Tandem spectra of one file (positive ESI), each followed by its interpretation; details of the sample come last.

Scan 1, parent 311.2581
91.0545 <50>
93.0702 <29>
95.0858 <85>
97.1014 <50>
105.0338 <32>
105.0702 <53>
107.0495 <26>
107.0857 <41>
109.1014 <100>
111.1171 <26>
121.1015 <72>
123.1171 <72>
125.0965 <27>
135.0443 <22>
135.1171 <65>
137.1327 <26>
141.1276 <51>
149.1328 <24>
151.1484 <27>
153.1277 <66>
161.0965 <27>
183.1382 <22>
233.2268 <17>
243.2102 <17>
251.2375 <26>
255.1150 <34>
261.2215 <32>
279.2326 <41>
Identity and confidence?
Ion formula C19H35O3+; adduct and structure open. RT 23.4 min.
Peak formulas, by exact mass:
  m/z 91.0545 C7H7+
  m/z 93.0702 C7H9+
  m/z 95.0858 C7H11+
  m/z 97.1014 C7H13+
  m/z 105.0338 C7H5O+
  m/z 105.0702 C8H9+
  m/z 107.0495 C7H7O+
  m/z 107.0857 C8H11+
  m/z 109.1014 C8H13+
  m/z 111.1171 C8H15+
  m/z 121.1015 C9H13+ (loss of C10H22O3)
  m/z 123.1171 C9H15+ (loss of C10H20O3)
  m/z 125.0965 C8H13O+ (loss of C11H22O2)
  m/z 135.1171 C10H15+ (loss of C9H20O3)
  m/z 137.1327 C10H17+ (loss of C9H18O3)
  m/z 141.1276 C9H17O+ (loss of C10H18O2)
  m/z 149.1328 C11H17+ (loss of C8H18O3)
  m/z 151.1484 C11H19+ (loss of C8H16O3)
  m/z 153.1277 C10H17O+ (loss of C9H18O2)
  m/z 161.0965 C11H13O+ (loss of C8H22O2)
  m/z 183.1382 C11H19O2+ (loss of C8H16O)
  m/z 233.2268 C17H29+ (loss of C2H6O3)
  m/z 243.2102 C18H27+ (loss of CH8O3)
  m/z 251.2375 C17H31O+ (loss of C2H4O2)
  m/z 261.2215 C18H29O+ (loss of CH6O2)
  m/z 279.2326 C18H31O2+ (loss of CH4O)

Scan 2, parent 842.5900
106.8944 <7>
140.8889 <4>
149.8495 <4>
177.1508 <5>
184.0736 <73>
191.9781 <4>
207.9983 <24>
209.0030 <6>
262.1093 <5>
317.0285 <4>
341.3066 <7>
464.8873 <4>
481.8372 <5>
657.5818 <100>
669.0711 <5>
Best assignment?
Level 3: PS 40:3 | C46H84NO10P | [M+H]+. RT 23.4 min.
Peak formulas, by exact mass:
  m/z 262.1093 C14H16NO4+
  m/z 341.3066 C21H41O3+
  m/z 657.5818 C43H77O4+ (loss of C3H8NO6P)

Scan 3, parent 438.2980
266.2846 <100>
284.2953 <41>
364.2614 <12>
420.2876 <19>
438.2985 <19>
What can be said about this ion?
Lipid LPE O-16:1 (C21H44NO6P, [M+H]+), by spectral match. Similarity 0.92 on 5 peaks. RT 23.6 min.
Peak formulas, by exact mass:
  m/z 266.2846 C18H36N+ (loss of C3H9O6P)
  m/z 284.2953 C18H38NO+ (loss of C3H7O5P)
  m/z 364.2614 C18H39NO4P+ (loss of C3H6O2)
  m/z 420.2876 C21H43NO5P+ (loss of H2O)
  m/z 438.2985 C21H45NO6P+ (precursor)

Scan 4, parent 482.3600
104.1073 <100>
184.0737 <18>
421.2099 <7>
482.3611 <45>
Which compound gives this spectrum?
Lipid LPC O-16:0 (C24H52NO6P, [M+H]+), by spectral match. Ambiguous: PC O-16:0 fits too. RT 23.7 min.
Peak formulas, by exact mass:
  m/z 104.1073 C5H14NO+
  m/z 184.0737 C5H15NO4P+
  m/z 482.3611 C24H53NO6P+ (precursor)

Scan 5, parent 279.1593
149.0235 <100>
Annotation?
Likely formula C16H22O4 ([M+H]+, ion C16H23O4+). Likely class: Benzene and substituted derivatives. RT 23.8 min.
Candidates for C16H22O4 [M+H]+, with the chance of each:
  Diisobutyl phthalate, CC(C)COC(=O)c1ccccc1C(=O)OCC(C)C 30%
  Dibutyl phthalate, CCCCOC(=O)c1ccccc1C(=O)OCCCC 5%
  Octyl hydrogen phthalate, CCCCCCCCOC(=O)c1ccccc1C(=O)O 5%
  not listed 60%
Peak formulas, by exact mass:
  m/z 149.0235 C8H5O3+ (loss of C8H18O)

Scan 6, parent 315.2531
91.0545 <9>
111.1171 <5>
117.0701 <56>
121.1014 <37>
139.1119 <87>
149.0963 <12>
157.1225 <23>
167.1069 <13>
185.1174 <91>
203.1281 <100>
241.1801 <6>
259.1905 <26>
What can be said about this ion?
Level 2: Dibutyl sebacate | C18H34O4 | [M+H]+ | CCCCOC(=O)CCCCCCCCC(=O)OCCCC. RT 24.0 min.
Peak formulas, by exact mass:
  m/z 111.1171 C8H15+
  m/z 121.1014 C9H13+ (loss of C9H22O4)
  m/z 139.1119 C9H15O+ (loss of C9H20O3)
  m/z 149.0963 C10H13O+ (loss of C8H22O3)
  m/z 157.1225 C9H17O2+ (*CCCCC(=O)OCCCC)
  m/z 167.1069 C10H15O2+ (loss of C8H20O2)
  m/z 185.1174 C10H17O3+ (loss of C8H18O)
  m/z 203.1281 C10H19O4+ (loss of C8H16)
  m/z 259.1905 C14H27O4+ (*OC(=O)CCCCCCCCC(=O)OCCCC)

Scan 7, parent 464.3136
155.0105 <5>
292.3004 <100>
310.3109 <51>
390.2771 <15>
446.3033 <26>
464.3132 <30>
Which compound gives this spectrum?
[M+H]+ of LPE O-18:2, C23H46NO6P. RT 24.2 min.
Peak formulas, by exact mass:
  m/z 155.0105 C3H8O5P+
  m/z 292.3004 C20H38N+ (loss of C3H9O6P)
  m/z 310.3109 C20H40NO+ (loss of C3H7O5P)
  m/z 390.2771 C20H41NO4P+ (loss of C3H6O2)
  m/z 446.3033 C23H45NO5P+ (loss of H2O)
  m/z 464.3132 C23H47NO6P+ (precursor)

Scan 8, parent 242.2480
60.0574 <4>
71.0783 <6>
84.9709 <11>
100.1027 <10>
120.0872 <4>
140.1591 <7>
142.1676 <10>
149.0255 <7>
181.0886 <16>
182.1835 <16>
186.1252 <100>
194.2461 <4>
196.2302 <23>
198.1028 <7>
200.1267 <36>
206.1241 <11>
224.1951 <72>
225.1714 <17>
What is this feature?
Unassigned. RT 24.3 min.

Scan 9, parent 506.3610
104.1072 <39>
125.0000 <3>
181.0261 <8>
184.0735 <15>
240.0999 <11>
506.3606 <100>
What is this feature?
[M+H]+ of LPC O-18:2, C26H52NO6P. RT 24.7 min.
Peak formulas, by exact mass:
  m/z 104.1072 C5H14NO+
  m/z 125.0000 C2H6O4P+
  m/z 181.0261 C5H10O5P+
  m/z 184.0735 C5H15NO4P+
  m/z 240.0999 C8H19NO5P+
  m/z 506.3606 C26H53NO6P+ (precursor)

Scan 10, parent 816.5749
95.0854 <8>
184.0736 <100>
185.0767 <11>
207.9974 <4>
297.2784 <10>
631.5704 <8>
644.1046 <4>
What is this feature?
Likely formula C44H82NO10P ([M+H]+, ion C44H83NO10P+). RT 26.1 min.
Peak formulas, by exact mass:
  m/z 95.0854 C7H11+
  m/z 184.0736 C5H15NO4P+
  m/z 297.2784 C19H37O2+
  m/z 631.5704 C41H75O4+ (loss of C3H8NO6P)

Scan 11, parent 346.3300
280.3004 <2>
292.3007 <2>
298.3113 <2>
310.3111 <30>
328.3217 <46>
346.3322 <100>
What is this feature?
Likely formula C20H43NO3 ([M+H]+, ion C20H44NO3+). RT 26.2 min.
Peak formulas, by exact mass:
  m/z 280.3004 C19H38N+ (loss of CH6O3)
  m/z 292.3007 C20H38N+ (loss of 3 H2O)
  m/z 298.3113 C19H40NO+ (loss of CH4O2)
  m/z 310.3111 C20H40NO+ (loss of 2 H2O)
  m/z 328.3217 C20H42NO2+ (loss of H2O)
  m/z 346.3322 C20H44NO3+ (precursor)

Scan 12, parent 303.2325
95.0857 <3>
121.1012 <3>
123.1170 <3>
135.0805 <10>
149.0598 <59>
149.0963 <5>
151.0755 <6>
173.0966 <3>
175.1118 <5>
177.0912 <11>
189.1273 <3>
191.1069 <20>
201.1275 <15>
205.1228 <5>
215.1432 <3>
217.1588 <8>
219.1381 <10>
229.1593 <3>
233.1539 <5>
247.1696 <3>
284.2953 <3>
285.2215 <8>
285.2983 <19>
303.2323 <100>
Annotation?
Ion formula C20H31O2+; adduct and structure open. RT 26.5 min.
Peak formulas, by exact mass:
  m/z 95.0857 C7H11+
  m/z 121.1012 C9H13+ (loss of C11H18O2)
  m/z 123.1170 C9H15+ (loss of C11H16O2)
  m/z 135.0805 C9H11O+ (loss of C11H20O)
  m/z 149.0598 C9H9O2+ (loss of C11H22)
  m/z 149.0963 C10H13O+ (loss of C10H18O)
  m/z 151.0755 C9H11O2+ (loss of C11H20)
  m/z 173.0966 C12H13O+ (loss of C8H18O)
  m/z 175.1118 C12H15O+ (loss of C8H16O)
  m/z 177.0912 C11H13O2+ (loss of C9H18)
  m/z 189.1273 C13H17O+ (loss of C7H14O)
  m/z 191.1069 C12H15O2+ (loss of C8H16)
  m/z 201.1275 C14H17O+ (loss of C6H14O)
  m/z 205.1228 C13H17O2+ (loss of C7H14)
  m/z 215.1432 C15H19O+ (loss of C5H12O)
  m/z 217.1588 C15H21O+ (loss of C5H10O)
  m/z 219.1381 C14H19O2+ (loss of C6H12)
  m/z 229.1593 C16H21O+ (loss of C4H10O)
  m/z 233.1539 C15H21O2+ (loss of C5H10)
  m/z 247.1696 C16H23O2+ (loss of C4H8)
  m/z 285.2215 C20H29O+ (loss of H2O)
  m/z 303.2323 C20H31O2+ (precursor)

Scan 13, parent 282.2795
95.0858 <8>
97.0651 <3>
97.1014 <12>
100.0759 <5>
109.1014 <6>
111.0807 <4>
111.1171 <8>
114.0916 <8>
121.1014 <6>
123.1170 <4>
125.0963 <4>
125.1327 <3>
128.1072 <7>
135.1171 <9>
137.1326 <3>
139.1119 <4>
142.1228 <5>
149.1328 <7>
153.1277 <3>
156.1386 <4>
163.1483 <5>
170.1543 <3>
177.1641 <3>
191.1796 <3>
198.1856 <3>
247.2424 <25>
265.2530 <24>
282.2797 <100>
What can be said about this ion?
Lipid FA 18:1 amide (C18H35NO, [M+H]+), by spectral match. RT 26.7 min.
Peak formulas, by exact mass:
  m/z 95.0858 C7H11+ (loss of C11H25NO)
  m/z 97.0651 C6H9O+ (loss of C12H27N)
  m/z 97.1014 C7H13+ (loss of C11H23NO)
  m/z 100.0759 C5H10NO+ (loss of C13H26)
  m/z 109.1014 C8H13+ (loss of C10H23NO)
  m/z 111.0807 C7H11O+ (loss of C11H25N)
  m/z 111.1171 C8H15+ (loss of C10H21NO)
  m/z 114.0916 C6H12NO+ (loss of C12H24)
  m/z 121.1014 C9H13+ (loss of C9H23NO)
  m/z 123.1170 C9H15+ (loss of C9H21NO)
  m/z 125.0963 C8H13O+ (loss of C10H23N)
  m/z 125.1327 C9H17+ (loss of C9H19NO)
  m/z 128.1072 C7H14NO+ (loss of C11H22)
  m/z 135.1171 C10H15+ (loss of C8H21NO)
  m/z 137.1326 C10H17+ (loss of C8H19NO)
  m/z 139.1119 C9H15O+ (loss of C9H21N)
  m/z 142.1228 C8H16NO+ (loss of C10H20)
  m/z 149.1328 C11H17+ (loss of C7H19NO)
  m/z 153.1277 C10H17O+ (loss of C8H19N)
  m/z 156.1386 C9H18NO+ (loss of C9H18)
  m/z 170.1543 C10H20NO+ (loss of C8H16)
  m/z 198.1856 C12H24NO+ (loss of C6H12)
  m/z 247.2424 C18H31+ (loss of H2O + NH3)
  m/z 265.2530 C18H33O+ (loss of NH3)
  m/z 282.2797 C18H36NO+ (precursor)

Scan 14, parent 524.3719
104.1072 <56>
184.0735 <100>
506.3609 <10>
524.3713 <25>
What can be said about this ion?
Lipid: LPC 18:0 (C26H54NO7P, [M+H]+). RT 26.7 min.
Peak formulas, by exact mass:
  m/z 104.1072 C5H14NO+
  m/z 184.0735 C5H15NO4P+
  m/z 506.3609 C26H53NO6P+ (loss of H2O)
  m/z 524.3713 C26H55NO7P+ (precursor)

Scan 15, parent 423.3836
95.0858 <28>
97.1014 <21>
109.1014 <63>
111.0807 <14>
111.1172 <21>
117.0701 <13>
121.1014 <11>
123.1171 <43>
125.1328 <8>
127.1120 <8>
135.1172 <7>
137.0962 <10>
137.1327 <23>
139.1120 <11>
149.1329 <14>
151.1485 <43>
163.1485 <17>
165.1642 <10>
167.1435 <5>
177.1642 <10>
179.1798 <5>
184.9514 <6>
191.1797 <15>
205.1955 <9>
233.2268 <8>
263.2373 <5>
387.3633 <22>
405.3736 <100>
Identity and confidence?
Ion formula C27H51O3+; adduct and structure open. RT 26.9 min.
Peak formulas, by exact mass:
  m/z 95.0858 C7H11+
  m/z 97.1014 C7H13+
  m/z 109.1014 C8H13+
  m/z 111.0807 C7H11O+
  m/z 111.1172 C8H15+
  m/z 117.0701 C9H9+
  m/z 121.1014 C9H13+
  m/z 123.1171 C9H15+
  m/z 125.1328 C9H17+
  m/z 127.1120 C8H15O+
  m/z 135.1172 C10H15+
  m/z 137.0962 C9H13O+
  m/z 137.1327 C10H17+
  m/z 139.1120 C9H15O+
  m/z 149.1329 C11H17+
  m/z 151.1485 C11H19+
  m/z 163.1485 C12H19+
  m/z 165.1642 C12H21+
  m/z 167.1435 C11H19O+
  m/z 177.1642 C13H21+
  m/z 179.1798 C13H23+
  m/z 191.1797 C14H23+
  m/z 205.1955 C15H25+
  m/z 233.2268 C17H29+ (loss of C10H22O3)
  m/z 263.2373 C18H31O+ (loss of C9H20O2)
  m/z 387.3633 C27H47O+ (loss of 2 H2O)
  m/z 405.3736 C27H49O2+ (loss of H2O)

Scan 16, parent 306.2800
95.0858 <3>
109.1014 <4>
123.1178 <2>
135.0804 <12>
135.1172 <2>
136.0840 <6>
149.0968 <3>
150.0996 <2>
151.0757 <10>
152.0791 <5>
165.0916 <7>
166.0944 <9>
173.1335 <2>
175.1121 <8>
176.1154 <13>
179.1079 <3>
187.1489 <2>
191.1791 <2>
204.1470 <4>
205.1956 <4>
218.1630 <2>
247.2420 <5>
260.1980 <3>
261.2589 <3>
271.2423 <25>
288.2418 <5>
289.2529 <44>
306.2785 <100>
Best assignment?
Ion formula C20H36NO+; adduct and structure open. RT 27.0 min.
Peak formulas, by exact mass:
  m/z 95.0858 C7H11+
  m/z 109.1014 C8H13+ (loss of C12H23NO)
  m/z 123.1178 C9H15+ (loss of C11H21NO)
  m/z 135.0804 C9H11O+ (loss of C11H25N)
  m/z 135.1172 C10H15+ (loss of C10H21NO)
  m/z 149.0968 C10H13O+ (loss of C10H23N)
  m/z 191.1791 C14H23+ (loss of C6H13NO)
  m/z 205.1956 C15H25+ (loss of C5H11NO)
  m/z 247.2420 C18H31+ (loss of C2H5NO)
  m/z 261.2589 C19H33+ (loss of CH3NO)
  m/z 271.2423 C20H31+ (loss of H2O + NH3)
  m/z 289.2529 C20H33O+ (loss of NH3)
  m/z 306.2785 C20H36NO+ (precursor)

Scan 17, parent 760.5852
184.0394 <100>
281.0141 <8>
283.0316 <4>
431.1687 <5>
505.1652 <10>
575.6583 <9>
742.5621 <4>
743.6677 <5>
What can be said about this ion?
Ion formula C42H83NO8P+; adduct and structure open. RT 27.7 min.
Peak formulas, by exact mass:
  m/z 184.0394 C11H6NO2+

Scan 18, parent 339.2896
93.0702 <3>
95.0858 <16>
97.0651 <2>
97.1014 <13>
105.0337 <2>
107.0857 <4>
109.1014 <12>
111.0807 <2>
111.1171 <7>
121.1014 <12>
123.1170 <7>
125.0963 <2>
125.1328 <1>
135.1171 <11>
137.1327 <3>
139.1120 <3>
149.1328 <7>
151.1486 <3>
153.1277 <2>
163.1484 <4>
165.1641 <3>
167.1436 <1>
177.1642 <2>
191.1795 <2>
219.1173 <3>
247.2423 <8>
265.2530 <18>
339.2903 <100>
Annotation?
Ion formula C21H39O3+; adduct and structure open. RT 27.8 min.
Peak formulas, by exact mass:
  m/z 93.0702 C7H9+
  m/z 95.0858 C7H11+
  m/z 97.0651 C6H9O+
  m/z 97.1014 C7H13+
  m/z 105.0337 C7H5O+
  m/z 107.0857 C8H11+
  m/z 109.1014 C8H13+
  m/z 111.0807 C7H11O+
  m/z 111.1171 C8H15+
  m/z 121.1014 C9H13+
  m/z 123.1170 C9H15+
  m/z 125.0963 C8H13O+
  m/z 125.1328 C9H17+
  m/z 135.1171 C10H15+
  m/z 137.1327 C10H17+
  m/z 139.1120 C9H15O+
  m/z 149.1328 C11H17+ (loss of C10H22O3)
  m/z 151.1486 C11H19+ (loss of C10H20O3)
  m/z 153.1277 C10H17O+ (loss of C11H22O2)
  m/z 163.1484 C12H19+ (loss of C9H20O3)
  m/z 165.1641 C12H21+ (loss of C9H18O3)
  m/z 167.1436 C11H19O+ (loss of C10H20O2)
  m/z 177.1642 C13H21+ (loss of C8H18O3)
  m/z 191.1795 C14H23+ (loss of C7H16O3)
  m/z 247.2423 C18H31+ (loss of C3H8O3)
  m/z 265.2530 C18H33O+ (loss of C3H6O2)
  m/z 339.2903 C21H39O3+ (precursor)

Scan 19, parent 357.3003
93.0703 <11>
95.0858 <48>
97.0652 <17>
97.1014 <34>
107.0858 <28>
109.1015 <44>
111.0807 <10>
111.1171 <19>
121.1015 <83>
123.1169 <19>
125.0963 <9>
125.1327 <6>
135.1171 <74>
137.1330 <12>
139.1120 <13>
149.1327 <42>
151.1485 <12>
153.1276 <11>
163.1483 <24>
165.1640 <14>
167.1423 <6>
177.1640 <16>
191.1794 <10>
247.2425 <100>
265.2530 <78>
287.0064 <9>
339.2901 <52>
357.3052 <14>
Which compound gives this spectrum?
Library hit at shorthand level: MG 18:1 | C21H40O4 | [M+H]+. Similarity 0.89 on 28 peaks. RT 27.9 min.
Peak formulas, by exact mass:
  m/z 93.0703 C7H9+
  m/z 95.0858 C7H11+
  m/z 97.0652 C6H9O+
  m/z 97.1014 C7H13+
  m/z 107.0858 C8H11+
  m/z 109.1015 C8H13+
  m/z 111.0807 C7H11O+
  m/z 111.1171 C8H15+
  m/z 121.1015 C9H13+
  m/z 123.1169 C9H15+
  m/z 125.0963 C8H13O+
  m/z 125.1327 C9H17+
  m/z 135.1171 C10H15+
  m/z 137.1330 C10H17+
  m/z 139.1120 C9H15O+
  m/z 149.1327 C11H17+
  m/z 151.1485 C11H19+
  m/z 153.1276 C10H17O+
  m/z 163.1483 C12H19+ (loss of C9H22O4)
  m/z 165.1640 C12H21+ (loss of C9H20O4)
  m/z 177.1640 C13H21+ (loss of C8H20O4)
  m/z 191.1794 C14H23+ (loss of C7H18O4)
  m/z 247.2425 C18H31+ (loss of C3H10O4)
  m/z 265.2530 C18H33O+ (loss of C3H8O3)
  m/z 339.2901 C21H39O3+ (loss of H2O)

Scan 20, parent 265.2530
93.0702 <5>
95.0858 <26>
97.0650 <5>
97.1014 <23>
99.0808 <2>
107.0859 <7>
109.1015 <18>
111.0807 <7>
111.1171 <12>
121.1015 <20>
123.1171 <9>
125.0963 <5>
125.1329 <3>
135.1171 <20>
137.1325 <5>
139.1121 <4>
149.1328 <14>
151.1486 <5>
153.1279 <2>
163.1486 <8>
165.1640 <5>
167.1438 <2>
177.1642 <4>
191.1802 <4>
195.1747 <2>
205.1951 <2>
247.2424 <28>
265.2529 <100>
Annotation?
Ion formula C18H33O+; adduct and structure open. RT 28.1 min.
Peak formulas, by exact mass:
  m/z 93.0702 C7H9+ (loss of C11H24O)
  m/z 95.0858 C7H11+ (loss of C11H22O)
  m/z 97.0650 C6H9O+ (loss of C12H24)
  m/z 97.1014 C7H13+ (loss of C11H20O)
  m/z 99.0808 C6H11O+ (loss of C12H22)
  m/z 107.0859 C8H11+ (loss of C10H22O)
  m/z 109.1015 C8H13+ (loss of C10H20O)
  m/z 111.0807 C7H11O+ (loss of C11H22)
  m/z 111.1171 C8H15+ (loss of C10H18O)
  m/z 121.1015 C9H13+ (loss of C9H20O)
  m/z 123.1171 C9H15+ (loss of C9H18O)
  m/z 125.0963 C8H13O+ (loss of C10H20)
  m/z 125.1329 C9H17+ (loss of C9H16O)
  m/z 135.1171 C10H15+ (loss of C8H18O)
  m/z 137.1325 C10H17+ (loss of C8H16O)
  m/z 139.1121 C9H15O+ (loss of C9H18)
  m/z 149.1328 C11H17+ (loss of C7H16O)
  m/z 151.1486 C11H19+ (loss of C7H14O)
  m/z 153.1279 C10H17O+ (loss of C8H16)
  m/z 163.1486 C12H19+ (loss of C6H14O)
  m/z 165.1640 C12H21+ (loss of C6H12O)
  m/z 167.1438 C11H19O+ (loss of C7H14)
  m/z 177.1642 C13H21+ (loss of C5H12O)
  m/z 191.1802 C14H23+ (loss of C4H10O)
  m/z 195.1747 C13H23O+ (loss of C5H10)
  m/z 205.1951 C15H25+ (loss of C3H8O)
  m/z 247.2424 C18H31+ (loss of H2O)
  m/z 265.2529 C18H33O+ (precursor)

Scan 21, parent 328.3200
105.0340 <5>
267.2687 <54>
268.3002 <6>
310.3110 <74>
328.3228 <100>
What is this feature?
Likely formula C20H41NO2 ([M+H]+, ion C20H42NO2+). RT 28.2 min.
Candidates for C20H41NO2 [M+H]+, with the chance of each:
  N-[(2S,3R)-3-hydroxyoctadecan-2-yl]acetamide, CCCCCCCCCCCCCCCC(O)C(C)NC(C)=O 10%
  N-(18-hydroxyoctadecyl)acetamide, CC(=O)NCCCCCCCCCCCCCCCCCCO 7%
  NAE 18:0, CCCCCCCCCCCCCCCCCC(=O)NCCO 4%
  not listed 79%
Peak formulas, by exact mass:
  m/z 267.2687 C18H35O+ (loss of C2H7NO)
  m/z 268.3002 C18H38N+ (loss of C2H4O2)
  m/z 310.3110 C20H40NO+ (loss of H2O)
  m/z 328.3228 C20H42NO2+ (precursor)

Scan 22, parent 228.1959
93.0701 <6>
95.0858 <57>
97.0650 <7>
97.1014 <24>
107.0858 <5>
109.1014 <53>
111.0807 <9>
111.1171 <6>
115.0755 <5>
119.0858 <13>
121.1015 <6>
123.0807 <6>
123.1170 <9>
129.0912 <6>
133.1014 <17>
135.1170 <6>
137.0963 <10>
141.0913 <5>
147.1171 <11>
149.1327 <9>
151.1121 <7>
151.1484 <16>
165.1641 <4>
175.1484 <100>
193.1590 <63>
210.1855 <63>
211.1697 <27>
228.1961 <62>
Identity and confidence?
Ion formula C13H26NO2+; adduct and structure open. RT 28.8 min.
Peak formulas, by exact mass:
  m/z 93.0701 C7H9+ (loss of C6H17NO2)
  m/z 95.0858 C7H11+ (loss of C6H15NO2)
  m/z 97.0650 C6H9O+ (loss of C7H17NO)
  m/z 97.1014 C7H13+ (loss of C6H13NO2)
  m/z 107.0858 C8H11+ (loss of C5H15NO2)
  m/z 109.1014 C8H13+ (loss of C5H13NO2)
  m/z 111.0807 C7H11O+ (loss of C6H15NO)
  m/z 111.1171 C8H15+ (loss of C5H11NO2)
  m/z 115.0755 C6H11O2+ (loss of C7H15N)
  m/z 119.0858 C9H11+ (loss of C4H15NO2)
  m/z 121.1015 C9H13+ (loss of C4H13NO2)
  m/z 123.0807 C8H11O+ (loss of C5H15NO)
  m/z 123.1170 C9H15+ (loss of C4H11NO2)
  m/z 129.0912 C7H13O2+ (loss of C6H13N)
  m/z 133.1014 C10H13+ (loss of C3H13NO2)
  m/z 135.1170 C10H15+ (loss of C3H11NO2)
  m/z 141.0913 C8H13O2+ (loss of C5H13N)
  m/z 147.1171 C11H15+ (loss of C2H11NO2)
  m/z 149.1327 C11H17+ (loss of C2H9NO2)
  m/z 151.1121 C10H15O+ (loss of C3H11NO)
  m/z 151.1484 C11H19+ (loss of C2H7NO2)
  m/z 165.1641 C12H21+ (loss of CH5NO2)
  m/z 175.1484 C13H19+ (loss of 2 H2O + NH3)
  m/z 193.1590 C13H21O+ (loss of H2O + NH3)
  m/z 210.1855 C13H24NO+ (loss of H2O)
  m/z 211.1697 C13H23O2+ (loss of NH3)
  m/z 228.1961 C13H26NO2+ (precursor)

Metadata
Organism: Homo sapiens
Acquired on: LTQ Orbitrap Velos
Preparation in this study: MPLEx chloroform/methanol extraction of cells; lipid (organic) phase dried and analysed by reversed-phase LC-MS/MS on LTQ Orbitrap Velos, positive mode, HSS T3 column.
Study design: Lipidomics of primary human airway epithelial cells infected with recombinant icMERS-CoV or mock-treated, sampled over a 0 to 48 h time course. The design compares infected with time-matched mock cells to define the host lipid response.
Method: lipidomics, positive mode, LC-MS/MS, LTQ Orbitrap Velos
Treatment: mock infection
Time: 0 h
Material: primary human airway epithelial cells
Extract: MPLEx chloroform/methanol, lipid phase
Study: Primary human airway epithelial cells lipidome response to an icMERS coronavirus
